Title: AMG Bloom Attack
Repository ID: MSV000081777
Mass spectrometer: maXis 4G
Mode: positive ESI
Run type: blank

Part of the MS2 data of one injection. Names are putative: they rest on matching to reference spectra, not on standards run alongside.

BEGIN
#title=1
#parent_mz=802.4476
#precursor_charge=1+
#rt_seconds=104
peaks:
(84.0785, 3) (129.1014, 3)(C6H13N2O+) (147.0752, 7)(C5H11N2O3+) (181.1326, 2)(C10H17N2O+) (233.1292, 4) (244.1297, 31)(C11H14N7+) (245.1321, 5) (261.1221, 3)(C14H17N2O3+)
(281.1983, 3) (299.2074, 4) (504.2462, 4)(C29H34N3O5+) (508.2437, 2)(C17H34N9O9+) (559.3306, 2) (802.4454, 100)(C38H60N9O10+ (precursor))
END
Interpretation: Likely formula C38H59N9O10 ([M+H]+, ion C38H60N9O10+). Likely class: Carboxylic acids and derivatives. Estimated probability 0.94.
Ranked candidates for C38H59N9O10 [M+H]+: CC(NC(=O)C(N)CCCCN)C(=O)NC(C(=O)N1CCCC1C(=O)NC(Cc1ccc(O)cc1)C(=O)N1CCCC1C(=O)NC(CCC(N)=O)C(=O)O)C(C)C, p=52%; CC(N)C(=O)NC(CCCCN)C(=O)NC(C(=O)N1CCCC1C(=O)NC(Cc1ccc(O)cc1)C(=O)N1CCCC1C(=O)NC(CCC(N)=O)C(=O)O)C(C)C (in silico), p=4%; something else, p=44%

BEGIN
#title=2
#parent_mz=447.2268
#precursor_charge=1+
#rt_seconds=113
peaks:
(86.0951, 37)(C5H12N+) (104.0513, 40) (110.0697, 28)(C5H8N3+) (116.0709, 15)(C5H10NO2+) (183.1493, 35) (201.1040, 27)(C9H17N2OS+) (211.1432, 20)(C11H19N2O2+) (219.1321, 14)(C9H19N2O4+)
(229.0988, 38)(C10H17N2O2S+) (316.1843, 66)(C14H26N3O5+) (342.1855, 46) (379.6848, 31) (419.7206, 14) (447.2268, 100)(C19H35N4O6S+ (precursor))
END
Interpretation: Likely formula C19H34N4O6S ([M+H]+, ion C19H35N4O6S+). Estimated probability 0.97.
Ranked candidates for C19H34N4O6S [M+H]+: CSCCC(N)C(=O)N1CCCC1C(=O)NC(CC(C)C)C(=O)NC(CO)C(=O)O (in silico), p=8%; CCC(C)C(NC(=O)C1CCCN1C(=O)C(N)CCSC)C(=O)NC(CO)C(=O)O (in silico), p=7%; something else, p=85%

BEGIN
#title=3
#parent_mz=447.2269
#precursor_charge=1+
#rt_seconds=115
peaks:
(86.0950, 58)(C5H12N+) (104.0517, 47)(C4H10NS+) (110.0692, 28) (183.1490, 38)(C10H19N2O+) (201.1024, 28) (211.1446, 26) (219.1350, 24)(C12H17N3O+•) (229.1002, 49)
(316.1864, 85) (342.1854, 56) (378.2042, 13)(C16H32N3O5S+ loss of C3H3NO) (379.6846, 39) (419.7171, 15) (447.2259, 100)(C19H35N4O6S+ (precursor))
END
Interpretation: Likely formula C19H34N4O6S ([M+H]+, ion C19H35N4O6S+). Estimated probability 0.97.
Ranked candidates for C19H34N4O6S [M+H]+: CSCCC(N)C(=O)N1CCCC1C(=O)NC(CC(C)C)C(=O)NC(CO)C(=O)O (in silico), p=8%; CCC(C)C(NC(=O)C1CCCN1C(=O)C(N)CCSC)C(=O)NC(CO)C(=O)O (in silico), p=7%; something else, p=85%

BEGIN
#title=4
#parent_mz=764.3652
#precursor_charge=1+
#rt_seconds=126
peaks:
(129.1021, 6)(C6H13N2O+) (147.1107, 5) (167.0811, 6)(C8H11N2O2+) (178.0485, 4)(C9H8NO3+) (185.0907, 6)(C8H13N2O3+) (195.0773, 6) (196.0593, 13) (213.0860, 5)(C9H13N2O4+)
(217.1329, 18)(C13H17N2O+) (244.1646, 26)(C11H22N3O3+) (259.0716, 8) (277.0854, 14) (700.3672, 5) (764.3643, 100)(C35H54N7O10S+ (precursor))
END
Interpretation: Likely formula C35H53N7O10S ([M+H]+, ion C35H54N7O10S+). Likely class: Polypeptides. Estimated probability 0.93.
Ranked candidates for C35H53N7O10S [M+H]+: CS(=O)CCC(NC(=O)C(N)CCC(=O)O)C(=O)N1CCCC1C(=O)NC(Cc1ccccc1)C(=O)N1CCCC1C(=O)NC(CCCCN)C(=O)O (in silico), p=23%; something else, p=77%

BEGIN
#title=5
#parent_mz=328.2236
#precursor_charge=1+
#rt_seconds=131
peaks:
(86.0952, 16)(C5H12N+) (91.0526, 3) (104.0521, 7) (119.0487, 4) (136.0751, 27)(C8H10NO+) (169.1327, 9)(C9H17N2O+) (185.1653, 17) (197.1282, 16)(C10H17N2O2+)
(213.1601, 10) (229.1553, 100)(C14H19N3+•) (230.1581, 11) (231.1700, 4)(C11H23N2O3+ loss of C5H7NO) (244.1664, 5) (328.2241, 24)(C16H30N3O4+ (precursor))
END
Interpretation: Likely formula C16H29N3O4 ([M+H]+, ion C16H30N3O4+). Likely class: Carboxylic acids and derivatives. Estimated probability 0.99.
Ranked candidates for C16H29N3O4 [M+H]+: Diprotin B, CC(C)CC(NC(=O)C1CCCN1C(=O)C(N)C(C)C)C(=O)O, p=44%; CCC(C)C(NC(=O)C1CCCN1C(=O)C(N)C(C)C)C(=O)O, p=30%; something else, p=26%

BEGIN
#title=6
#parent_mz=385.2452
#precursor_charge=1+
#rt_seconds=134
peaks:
(86.0953, 24)(C5H12N+) (110.0704, 8)(C5H8N3+) (127.0858, 62)(C6H11N2O+) (155.0809, 100)(C7H11N2O2+) (156.0828, 7) (183.1482, 6)(C10H19N2O+) (215.1391, 27) (240.1705, 32)
(268.1655, 43)(C15H24O4+•) (269.1693, 6) (272.1611, 11) (328.2227, 6) (363.1773, 7) (385.2446, 20)(C18H33N4O5+ (precursor))
END
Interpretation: Likely formula C18H32N4O5 ([M+H]+, ion C18H33N4O5+). Likely class: Polypeptides. Estimated probability 0.99.

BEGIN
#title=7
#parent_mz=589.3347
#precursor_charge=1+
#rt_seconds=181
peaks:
(151.0498, 28)(C7H7N2O2+) (152.0340, 8)(C7H6NO3+) (163.0500, 16)(C8H7N2O2+) (184.0746, 22)(C12H10NO+) (219.1129, 23) (229.1546, 27) (236.1389, 40)(C12H18N3O2+) (237.1395, 5)
(245.1121, 6)(C10H17N2O5+) (264.1336, 30)(C13H18N3O3+) (319.1443, 7) (326.2073, 100) (327.2108, 19) (347.1403, 7)
END
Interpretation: Likely formula C29H44N6O7 ([M+H]+, ion C29H45N6O7+). Estimated probability 0.94.

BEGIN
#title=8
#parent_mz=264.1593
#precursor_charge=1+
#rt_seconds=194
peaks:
(99.0793, 9)(C6H11O+ (*C(=O)CCCCC)) (120.0797, 73)(C8H10N+ phenylalanine immonium) (121.0843, 7) (166.0859, 100)(C9H12NO2+ (*NC(Cc1ccccc1)C(=O)O)) (167.0897, 10) (218.1547, 4)
END
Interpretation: C15H21NO3, seen as [M+H]+. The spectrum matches Phe-C6:0, O=C(O)C(Cc1ccccc1)NC(=O)CCCCC (MSI level 2).

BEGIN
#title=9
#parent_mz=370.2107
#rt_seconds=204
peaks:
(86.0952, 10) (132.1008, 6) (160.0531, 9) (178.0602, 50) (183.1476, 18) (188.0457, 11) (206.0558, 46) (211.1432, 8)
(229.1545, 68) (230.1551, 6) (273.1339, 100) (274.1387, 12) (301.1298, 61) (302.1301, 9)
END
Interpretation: No annotation.

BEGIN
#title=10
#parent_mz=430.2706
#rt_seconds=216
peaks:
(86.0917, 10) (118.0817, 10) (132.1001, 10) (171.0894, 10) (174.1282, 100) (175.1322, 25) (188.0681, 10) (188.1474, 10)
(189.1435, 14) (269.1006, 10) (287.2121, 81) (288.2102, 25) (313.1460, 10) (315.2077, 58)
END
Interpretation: Unknown.

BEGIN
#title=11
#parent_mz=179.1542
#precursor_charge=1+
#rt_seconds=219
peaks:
(105.0685, 1)(C8H9+ loss of C3H10N2) (122.0823, 14)(C7H10N2+•) (123.0910, 22)(C7H11N2+ loss of C4H8) (136.1096, 1) (137.1103, 2) (138.0783, 2) (139.0568, 2) (145.0547, 2)
(149.0231, 2) (151.1258, 2) (154.9863, 2) (163.0672, 3) (177.0703, 2) (179.1539, 100)(C11H19N2+ (precursor))
END
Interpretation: Likely formula C11H18N2 ([M+H]+, ion C11H19N2+). Estimated probability 0.93.
Ranked candidates for C11H18N2 [M+H]+: Cc1cnc(C)c(CCC(C)C)n1, p=38%; 3,5-dimethyl-2-(3-methylbutyl)pyrazine, Cc1cnc(CCC(C)C)c(C)n1, p=11%; 2,5-Dimethyl-3-(2-methylbutyl)pyrazine, CCC(C)Cc1nc(C)cnc1C, p=5%; something else, p=46%

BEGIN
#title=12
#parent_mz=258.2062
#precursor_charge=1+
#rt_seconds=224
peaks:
(86.0956, 72)(C5H12N+) (87.0971, 4) (127.1104, 21)(C8H15O+) (132.1014, 100)(C6H14NO2+) (133.1043, 6) (212.1998, 4) (240.1955, 2) (258.2078, 6)(C14H28NO3+ (precursor))
END
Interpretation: Likely formula C14H27NO3 ([M+H]+, ion C14H28NO3+). Likely class: Carboxylic acids and derivatives. Estimated probability 1.00.
Ranked candidates for C14H27NO3 [M+H]+: Leu-C8:0, CCCCCCCC(=O)NC(CC(C)C)C(=O)O, p=14%; 3-methyl-2-(octanoylamino)pentanoic acid, CCCCCCCC(=O)NC(C(=O)O)C(C)CC (in silico), p=6%; something else, p=80%

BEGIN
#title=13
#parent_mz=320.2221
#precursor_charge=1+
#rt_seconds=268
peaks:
(81.0685, 2)(C6H9+) (95.0844, 3)(C7H11+) (120.0804, 100)(C8H10N+ phenylalanine immonium) (121.0834, 8) (149.0578, 3) (155.1436, 8) (166.0855, 100)(C9H12NO2+ (*NC(Cc1ccccc1)C(=O)O)) (167.0909, 10)
END
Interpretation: [M+H]+, C19H29NO3, CCCCCCCCCC(=O)NC(Cc1ccccc1)C(=O)O, Phe-C10:0 [level 2]

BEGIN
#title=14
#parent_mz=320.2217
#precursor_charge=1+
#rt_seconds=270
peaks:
(85.1005, 3)(C6H13+) (95.0852, 2)(C7H11+) (120.0798, 69)(C8H10N+ phenylalanine immonium) (121.0834, 4) (149.0583, 2)(C9H9O2+ (*C(Cc1ccccc1)C(=O)O)) (155.1422, 8)(C10H19O+ (*C(=O)CCCCCCCCC)) (166.0860, 100)(C9H12NO2+ (*NC(Cc1ccccc1)C(=O)O)) (167.0889, 13)
END
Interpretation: Phe-C10:0, C19H29NO3, [M+H]+, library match (level 2). SMILES CCCCCCCCCC(=O)NC(Cc1ccccc1)C(=O)O

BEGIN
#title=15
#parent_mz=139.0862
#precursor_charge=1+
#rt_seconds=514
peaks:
(81.0576, 11) (108.0666, 5) (109.0709, 10) (121.0753, 39)(C7H9N2+ loss of H2O) (139.0867, 100)(C7H11N2O+ (precursor))
END
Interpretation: Likely formula C7H10N2O ([M+H]+, ion C7H11N2O+). Estimated probability 0.92.
Ranked candidates for C7H10N2O [M+H]+: 2-(2-methylidene-1H-pyrazin-3-yl)ethanol, C=C1NC=CN=C1CCO, p=26%; [1-(1H-imidazol-2-yl)cyclopropyl]methanol, OCC1(c2ncc[nH]2)CC1, p=8%; (5,6-dimethylpyrazin-2-yl)methanol, Cc1ncc(CO)nc1C, p=5%; something else, p=61%

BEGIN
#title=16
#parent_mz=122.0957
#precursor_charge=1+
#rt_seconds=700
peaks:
(98.0075, 9) (104.0542, 6) (105.0696, 100)(C8H9+ loss of NH3) (106.0672, 6) (122.0943, 42)(C8H12N+ (precursor))
END
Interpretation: Ion formula C8H12N+; adduct and structure open. Likely class: Benzene and substituted derivatives. Estimated probability 0.99.

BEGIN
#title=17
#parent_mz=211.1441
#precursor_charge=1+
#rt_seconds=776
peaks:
(86.0953, 12)(C5H12N+) (98.0596, 4)(C5H8NO+) (112.0288, 1) (121.0292, 2) (135.0911, 1)(C8H11N2+ loss of C3H8O2) (150.0129, 1) (154.0738, 3)(C7H10N2O2+•) (155.1173, 1)(C8H15N2O+ loss of C3H4O)
(155.1597, 2) (177.9885, 1) (183.1498, 7) (194.1180, 2) (195.1228, 1) (211.1432, 100)(C11H19N2O2+ (precursor))
END
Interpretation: Ion formula C11H19N2O2+; adduct and structure open. Likely class: Carboxylic acids and derivatives. Estimated probability 1.00.
Ranked candidates for C11H18N2O2 [M+H]+: Cyclo(proline-leucine), CC(C)CC1NC(=O)C2CCCN2C1=O, p=11%; CCCCC1NC(=O)C2CCCN2C1=O, p=5%; something else, p=84%
